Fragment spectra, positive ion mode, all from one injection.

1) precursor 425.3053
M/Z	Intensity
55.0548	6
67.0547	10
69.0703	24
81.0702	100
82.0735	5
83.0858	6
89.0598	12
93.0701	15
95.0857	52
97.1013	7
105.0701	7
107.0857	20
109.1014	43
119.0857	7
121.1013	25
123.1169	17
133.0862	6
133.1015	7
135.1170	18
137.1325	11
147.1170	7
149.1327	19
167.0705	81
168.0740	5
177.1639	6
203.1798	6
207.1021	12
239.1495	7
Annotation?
Ion formula C28H41O3+; adduct and structure open. Class: Prenol lipids. Retention time: 428 s.
Peak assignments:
55.0548 C4H7+
67.0547 C5H7+
69.0703 C5H9+
81.0702 C6H9+
83.0858 C6H11+
93.0701 C7H9+
95.0857 C7H11+
97.1013 C7H13+
105.0701 C8H9+
107.0857 C8H11+
109.1014 C8H13+
119.0857 C9H11+
123.1169 C9H15+
133.1015 C10H13+
135.1170 C10H15+
137.1325 C10H17+
147.1170 C11H15+
149.1327 C11H17+
167.0705 C9H11O3+
177.1639 C13H21+
203.1798 C15H23+
207.1021 C12H15O3+

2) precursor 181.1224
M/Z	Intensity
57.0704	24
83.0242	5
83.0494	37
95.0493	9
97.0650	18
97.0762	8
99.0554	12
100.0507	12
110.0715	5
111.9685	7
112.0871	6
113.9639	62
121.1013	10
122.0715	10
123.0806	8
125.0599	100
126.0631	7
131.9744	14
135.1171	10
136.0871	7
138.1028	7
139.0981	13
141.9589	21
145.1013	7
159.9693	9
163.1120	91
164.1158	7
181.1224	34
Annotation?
Likely formula C11H16O2 ([M+H]+, ion C11H17O2+). Retention time: 428 s.
Candidates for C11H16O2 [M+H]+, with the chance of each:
Dihydroactinidiolide, CC1(C)CCCC2(C)OC(=O)C=C12: 0.11
2,2-dimethyl-5,6,7,8-tetrahydro-3H-chromen-4-one, CC1(C)CC(=O)C2=C(CCCC2)O1: 0.07
5,5-dimethyl-4-prop-2-enylcyclohexane-1,3-dione, C=CCC1C(=O)CC(=O)CC1(C)C: 0.05
2,2-dimethyl-4,5,6,7-tetrahydro-3H-chromen-8-one, CC1(C)CCC2=C(O1)C(=O)CCC2: 0.03
4-acetyl-3,5,5-trimethylcyclohex-2-en-1-one, CC(=O)C1C(C)=CC(=O)CC1(C)C: 0.03
something else: 0.71
Peak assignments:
57.0704 C4H9+
83.0494 C5H7O+
95.0493 C6H7O+
97.0650 C6H9O+
123.0806 C8H11O+
125.0599 C7H9O2+
135.1171 C10H15+
145.1013 C11H13+
163.1120 C11H15O+
181.1224 C11H17O2+ (precursor)

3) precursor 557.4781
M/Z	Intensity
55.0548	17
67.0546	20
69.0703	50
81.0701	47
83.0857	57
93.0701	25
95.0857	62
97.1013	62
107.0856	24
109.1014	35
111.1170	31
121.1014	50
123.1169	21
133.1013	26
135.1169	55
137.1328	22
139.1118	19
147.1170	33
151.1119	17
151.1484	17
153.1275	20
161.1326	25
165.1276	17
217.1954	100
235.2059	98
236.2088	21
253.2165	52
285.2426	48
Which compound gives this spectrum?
Ion C33H65O6+; neutral C33H64O6, RDBE 2; structure open. Retention time: 431 s.
Peak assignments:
55.0548 C4H7+
67.0546 C5H7+
69.0703 C5H9+
81.0701 C6H9+
83.0857 C6H11+
93.0701 C7H9+
95.0857 C7H11+
97.1013 C7H13+
107.0856 C8H11+
109.1014 C8H13+
111.1170 C8H15+
123.1169 C9H15+
133.1013 C10H13+
135.1169 C10H15+
137.1328 C10H17+
139.1118 C9H15O+
147.1170 C11H15+
151.1119 C10H15O+
151.1484 C11H19+
153.1275 C10H17O+
161.1326 C12H17+
165.1276 C11H17O+
217.1954 C16H25+
235.2059 C16H27O+
253.2165 C16H29O2+
285.2426 C17H33O3+

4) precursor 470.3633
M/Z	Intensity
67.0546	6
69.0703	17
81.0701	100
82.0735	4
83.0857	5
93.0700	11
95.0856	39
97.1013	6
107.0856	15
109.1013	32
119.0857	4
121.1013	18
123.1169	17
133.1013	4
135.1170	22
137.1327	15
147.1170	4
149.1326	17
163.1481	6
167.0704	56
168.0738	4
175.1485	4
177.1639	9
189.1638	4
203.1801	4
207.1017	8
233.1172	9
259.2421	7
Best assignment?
Ion formula C30H48NO3+; adduct and structure open. Retention time: 431 s.
Peak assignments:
67.0546 C5H7+
69.0703 C5H9+
81.0701 C6H9+
83.0857 C6H11+
93.0700 C7H9+
95.0856 C7H11+
97.1013 C7H13+
107.0856 C8H11+
109.1013 C8H13+
119.0857 C9H11+
123.1169 C9H15+
135.1170 C10H15+
137.1327 C10H17+
149.1326 C11H17+
163.1481 C12H19+
167.0704 C9H11O3+
177.1639 C13H21+
203.1801 C15H23+
207.1017 C12H15O3+
233.1172 C14H17O3+
259.2421 C19H31+

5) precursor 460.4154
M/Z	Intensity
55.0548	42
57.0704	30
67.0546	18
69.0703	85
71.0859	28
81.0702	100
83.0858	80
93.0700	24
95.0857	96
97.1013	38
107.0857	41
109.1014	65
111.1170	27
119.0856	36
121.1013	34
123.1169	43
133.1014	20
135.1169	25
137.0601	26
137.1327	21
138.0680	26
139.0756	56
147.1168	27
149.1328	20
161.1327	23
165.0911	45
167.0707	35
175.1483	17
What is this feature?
Likely formula C30H50O2 ([M+NH4]+, ion C30H54NO2+). Retention time: 431 s.
Peak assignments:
55.0548 C4H7+
57.0704 C4H9+
67.0546 C5H7+
69.0703 C5H9+
71.0859 C5H11+
81.0702 C6H9+
83.0858 C6H11+
93.0700 C7H9+
95.0857 C7H11+
97.1013 C7H13+
107.0857 C8H11+
109.1014 C8H13+
111.1170 C8H15+
119.0856 C9H11+
123.1169 C9H15+
133.1014 C10H13+
135.1169 C10H15+
137.0601 C8H9O2+
137.1327 C10H17+
138.0680 C8H10O2+•
139.0756 C8H11O2+
147.1168 C11H15+
149.1328 C11H17+
161.1327 C12H17+
165.0911 C10H13O2+
175.1483 C13H19+

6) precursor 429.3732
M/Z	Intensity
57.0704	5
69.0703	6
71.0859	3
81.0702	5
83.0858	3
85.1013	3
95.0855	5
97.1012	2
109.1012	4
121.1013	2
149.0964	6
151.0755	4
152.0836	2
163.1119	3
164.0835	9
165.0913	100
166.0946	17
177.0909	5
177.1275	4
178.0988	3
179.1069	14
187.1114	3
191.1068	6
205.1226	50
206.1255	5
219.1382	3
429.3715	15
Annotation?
Ion formula C29H49O2+; adduct and structure open. Retention time: 432 s.
Candidates, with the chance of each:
Cc1c(C)c2c(c(C)c1O)CCC(C)(C=CCC(C)CCCC(C)CCCC(C)C)O2 as [M+H]+: 0.15
Cc1c(C)c2c(c(C)c1O)CCC(C)(CCCC(C)CCCC(C)CCCC(C)(C)O)O2 as [M+H-H2O]+: 0.06
Cc1c(C)c2c(c(C)c1O)CCC(C)(CCCC(C)CC(O)CC(C)CCCC(C)C)O2 as [M+H-H2O]+: 0.03
something else: 0.76
Peak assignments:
57.0704 C4H9+
69.0703 C5H9+
81.0702 C6H9+
95.0855 C7H11+
149.0964 C10H13O+
151.0755 C9H11O2+
165.0913 C10H13O2+
177.0909 C11H13O2+
177.1275 C12H17O+
179.1069 C11H15O2+
191.1068 C12H15O2+
205.1226 C13H17O2+
429.3715 C29H49O2+ (precursor)

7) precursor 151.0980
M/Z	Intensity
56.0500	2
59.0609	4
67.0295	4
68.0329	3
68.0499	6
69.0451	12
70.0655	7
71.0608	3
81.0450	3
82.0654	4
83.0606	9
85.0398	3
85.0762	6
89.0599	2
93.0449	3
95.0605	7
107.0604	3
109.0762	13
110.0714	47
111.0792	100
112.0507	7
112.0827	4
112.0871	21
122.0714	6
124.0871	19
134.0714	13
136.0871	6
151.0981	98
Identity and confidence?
Ion formula C7H11N4+; adduct and structure open. Retention time: 435 s.
Peak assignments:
67.0295 C3H3N2+
68.0499 C4H6N+
69.0451 C3H5N2+
70.0655 C4H8N+
83.0606 C4H7N2+
85.0762 C4H9N2+
95.0605 C5H7N2+
109.0762 C6H9N2+
110.0714 C5H8N3+
112.0871 C5H10N3+
122.0714 C6H8N3+
124.0871 C6H10N3+
134.0714 C7H8N3+
151.0981 C7H11N4+ (precursor)

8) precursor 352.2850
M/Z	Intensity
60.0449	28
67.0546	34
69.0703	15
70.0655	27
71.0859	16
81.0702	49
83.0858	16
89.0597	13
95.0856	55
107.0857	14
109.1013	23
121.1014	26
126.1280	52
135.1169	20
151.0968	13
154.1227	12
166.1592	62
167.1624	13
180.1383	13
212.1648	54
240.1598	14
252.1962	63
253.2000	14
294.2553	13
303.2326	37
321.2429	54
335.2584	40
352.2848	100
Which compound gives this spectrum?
Ion formula C21H38NO3+; adduct and structure open. Retention time: 436 s.
Peak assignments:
60.0449 C2H6NO+
67.0546 C5H7+
69.0703 C5H9+
70.0655 C4H8N+
71.0859 C5H11+
81.0702 C6H9+
83.0858 C6H11+
95.0856 C7H11+
107.0857 C8H11+
109.1013 C8H13+
126.1280 C8H16N+
135.1169 C10H15+
154.1227 C9H16NO+
166.1592 C11H20N+
180.1383 C11H18NO+
212.1648 C12H22NO2+
240.1598 C13H22NO3+
252.1962 C15H26NO2+
303.2326 C20H31O2+
321.2429 C20H33O3+
335.2584 C21H35O3+
352.2848 C21H38NO3+ (precursor)

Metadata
Species: Mus musculus
Acquired on: Q Exactive
Study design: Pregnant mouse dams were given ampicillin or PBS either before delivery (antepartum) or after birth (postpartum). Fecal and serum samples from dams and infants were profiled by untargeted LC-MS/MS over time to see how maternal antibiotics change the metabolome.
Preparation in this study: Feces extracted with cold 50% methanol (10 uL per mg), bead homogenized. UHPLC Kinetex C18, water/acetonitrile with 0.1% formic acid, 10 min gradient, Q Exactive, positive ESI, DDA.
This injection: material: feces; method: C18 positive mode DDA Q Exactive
Study: Maternal Infant Mouse Antibiotics
